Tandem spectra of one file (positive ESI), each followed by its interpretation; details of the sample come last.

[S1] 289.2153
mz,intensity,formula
105.0698,20,C8H9+
107.0854,22,C8H11+
119.0855,21,C9H11+
121.0647,19,C8H9O+
135.0803,14,C9H11O+
161.1324,15,C12H17+
163.1117,18,C11H15O+
177.1273,30,C12H17O+
261.2209,29,C18H29O+ (loss of CO)
289.2156,100,C19H29O2+ precursor
-> Ion formula C19H29O2+; adduct and structure open. RT 292 s.

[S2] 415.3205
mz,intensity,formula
73.0287,16,C3H5O2+
89.0597,100,
133.0859,58,
173.0960,17,C12H13O+
177.1122,12,
187.1116,13,C13H15O+
191.1065,16,C12H15O2+
291.2309,14,C19H31O2+
397.3096,20,C27H41O2+ (loss of H2O)
415.3258,13,
-> Ion formula C27H43O3+; adduct and structure open. Likely class: Steroids and steroid derivatives. RT 296 s.

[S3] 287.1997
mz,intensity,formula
55.0547,23,C4H7+
69.0703,22,C5H9+
81.0701,12,C6H9+
93.0700,17,C7H9+
95.0855,27,C7H11+
97.1011,46,C7H13+
107.0855,17,C8H11+
121.1010,18,C9H13+
135.1168,20,C10H15+
287.1999,100,C19H27O2+ precursor
-> Ion formula C19H27O2+; adduct and structure open. RT 295 s.

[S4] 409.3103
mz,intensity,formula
69.0701,100,C5H9+
81.0699,47,C6H9+
83.0857,41,C6H11+
93.0698,36,C7H9+
95.0855,42,C7H11+
107.0855,35,C8H11+
131.0858,34,C10H11+
145.1012,34,C11H13+
391.3002,42,C28H39O+ (loss of H2O)
409.3136,45,C28H41O2+ precursor
-> Ion formula C28H41O2+; adduct and structure open. RT 290 s.

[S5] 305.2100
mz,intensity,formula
91.0542,74,C7H7+
93.0698,32,C7H9+
119.0854,31,C9H11+
121.0645,43,C8H9O+
163.1114,65,C11H15O+
190.1589,60,
212.2372,34,
248.1643,35,
287.1999,33,C19H27O2+ (loss of H2O)
305.2101,100,C19H29O3+ precursor
-> Ion formula C19H29O3+; adduct and structure open. RT 290 s.
Chance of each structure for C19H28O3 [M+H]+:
  11beta,17beta-dihydroxyandrost-4-ene-3-one, CC12CCC(=O)C=C1CCC1C2C(O)CC2(C)C(O)CCC12 (0.08)
  15-norlabda-8(20),12E-diene-14-carboxaldehyde-19-oic acid, C=C1CCC2C(C)(C(=O)O)CCCC2(C)C1CC=C(C)C=O (0.05)
  none of these (0.87)

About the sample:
Source given for the study: environmental samples
Mass spectrometer: Q Exactive
Preparation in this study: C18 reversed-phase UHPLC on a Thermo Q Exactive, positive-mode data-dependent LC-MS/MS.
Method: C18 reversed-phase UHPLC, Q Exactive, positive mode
Title: EMP 500 Metabolomics
Keywords: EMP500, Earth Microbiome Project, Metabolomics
